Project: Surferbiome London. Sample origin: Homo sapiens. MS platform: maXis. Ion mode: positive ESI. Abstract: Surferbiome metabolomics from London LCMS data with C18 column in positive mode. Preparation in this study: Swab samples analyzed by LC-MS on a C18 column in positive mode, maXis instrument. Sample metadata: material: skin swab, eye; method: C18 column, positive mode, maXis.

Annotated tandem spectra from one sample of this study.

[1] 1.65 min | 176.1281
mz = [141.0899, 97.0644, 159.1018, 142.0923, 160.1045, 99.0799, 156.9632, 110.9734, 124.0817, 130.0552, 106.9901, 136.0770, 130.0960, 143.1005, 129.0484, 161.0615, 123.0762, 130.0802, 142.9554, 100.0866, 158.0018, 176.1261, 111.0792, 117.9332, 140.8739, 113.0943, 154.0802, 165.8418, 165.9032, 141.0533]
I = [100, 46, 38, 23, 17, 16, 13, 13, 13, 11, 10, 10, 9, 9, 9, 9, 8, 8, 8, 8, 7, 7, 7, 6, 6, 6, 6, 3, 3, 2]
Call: Ion formula C8H18NO3+; adduct and structure open. (p = 1.00).
Annotated peaks: 97.0644 C6H9O+ (C2H9NO2 lost); 99.0799 C6H11O+ (C2H7NO2 lost); 111.0792 C7H11O+ (CH7NO2 lost); 141.0899 C8H13O2+ (H2O + NH3 lost); 159.1018 C8H15O3+ (NH3 lost); 176.1261 precursor

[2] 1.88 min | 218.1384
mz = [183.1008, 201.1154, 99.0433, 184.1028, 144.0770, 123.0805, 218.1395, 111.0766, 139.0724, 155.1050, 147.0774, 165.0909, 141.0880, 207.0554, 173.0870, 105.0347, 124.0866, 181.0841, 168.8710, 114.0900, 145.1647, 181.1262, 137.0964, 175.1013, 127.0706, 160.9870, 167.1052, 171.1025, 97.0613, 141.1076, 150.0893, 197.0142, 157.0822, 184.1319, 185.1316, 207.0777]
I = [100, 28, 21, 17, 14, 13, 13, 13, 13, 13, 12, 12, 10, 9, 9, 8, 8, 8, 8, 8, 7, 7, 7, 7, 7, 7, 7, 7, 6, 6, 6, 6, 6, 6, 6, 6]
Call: Ion formula C10H20NO4+; adduct and structure open. (p = 0.98).
Annotated peaks: 99.0433 C5H7O2+; 123.0805 C8H11O+ (C2H9NO3 lost); 137.0964 C9H13O+ (CH7NO3 lost); 155.1050 C9H15O2+ (CH5NO2 lost); 165.0909 C10H13O2+ (2 H2O + NH3 lost); 183.1008 C10H15O3+ (H2O + NH3 lost); 218.1395 precursor

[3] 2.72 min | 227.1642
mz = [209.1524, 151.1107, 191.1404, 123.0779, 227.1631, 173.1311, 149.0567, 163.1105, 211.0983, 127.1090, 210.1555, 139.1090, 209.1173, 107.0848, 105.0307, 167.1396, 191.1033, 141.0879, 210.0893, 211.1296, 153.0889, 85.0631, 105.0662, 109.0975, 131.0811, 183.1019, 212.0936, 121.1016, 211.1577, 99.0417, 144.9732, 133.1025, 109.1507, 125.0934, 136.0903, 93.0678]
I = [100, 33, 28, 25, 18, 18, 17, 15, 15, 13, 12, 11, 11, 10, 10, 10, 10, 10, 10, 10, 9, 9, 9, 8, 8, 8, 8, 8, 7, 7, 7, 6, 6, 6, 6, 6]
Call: Ion formula C13H23O3+; adduct and structure open. (p = 0.99).
Annotated peaks: 107.0848 C8H11+; 121.1016 C9H13+; 151.1107 C10H15O+ (C3H8O2 lost); 163.1105 C11H15O+ (C2H8O2 lost); 173.1311 C13H17+ (3 H2O lost); 183.1019 C10H15O3+ (C3H8 lost); 209.1524 C13H21O2+ (H2O lost); 227.1631 precursor

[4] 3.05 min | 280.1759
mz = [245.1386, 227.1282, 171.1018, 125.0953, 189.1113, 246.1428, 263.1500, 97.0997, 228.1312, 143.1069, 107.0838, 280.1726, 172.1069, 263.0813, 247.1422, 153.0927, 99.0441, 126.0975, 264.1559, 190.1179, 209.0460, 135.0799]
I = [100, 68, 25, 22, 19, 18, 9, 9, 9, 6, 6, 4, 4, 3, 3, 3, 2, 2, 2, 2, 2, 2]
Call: C12H26NO6+; most likely C12H22O6 as [M+NH4]+. No structure assigned. (p = 0.97).
Annotated peaks: 125.0953 C8H13O+; 143.1069 C8H15O2+; 171.1018 C9H15O3+; 189.1113 C9H17O4+ (C3H9NO2 lost); 227.1282 C12H19O4+ (2 H2O + NH3 lost); 245.1386 C12H21O5+ (H2O + NH3 lost); 280.1726 precursor

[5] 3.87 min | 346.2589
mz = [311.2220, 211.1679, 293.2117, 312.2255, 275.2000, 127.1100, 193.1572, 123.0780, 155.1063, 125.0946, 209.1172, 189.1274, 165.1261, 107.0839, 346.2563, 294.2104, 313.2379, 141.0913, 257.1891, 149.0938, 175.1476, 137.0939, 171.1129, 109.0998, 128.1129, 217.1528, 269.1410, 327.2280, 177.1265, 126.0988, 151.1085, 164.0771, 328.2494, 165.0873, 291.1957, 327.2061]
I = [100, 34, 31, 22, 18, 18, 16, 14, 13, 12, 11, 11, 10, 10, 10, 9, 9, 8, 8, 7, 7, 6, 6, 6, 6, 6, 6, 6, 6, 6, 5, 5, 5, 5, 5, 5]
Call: C18H36NO5+; most likely C18H32O5 as [M+NH4]+. No structure assigned. (p = 0.95).
Annotated peaks: 109.0998 C8H13+; 125.0946 C8H13O+; 141.0913 C8H13O2+; 155.1063 C9H15O2+; 165.1261 C11H17O+; 175.1476 C13H19+; 177.1265 C12H17O+; 189.1274 C13H17O+; 211.1679 C13H23O2+; 257.1891 C18H25O+ (H11NO4 lost); 275.2000 C18H27O2+ (H9NO3 lost); 293.2117 C18H29O3+ (2 H2O + NH3 lost); 311.2220 C18H31O4+ (H2O + NH3 lost); 346.2563 precursor
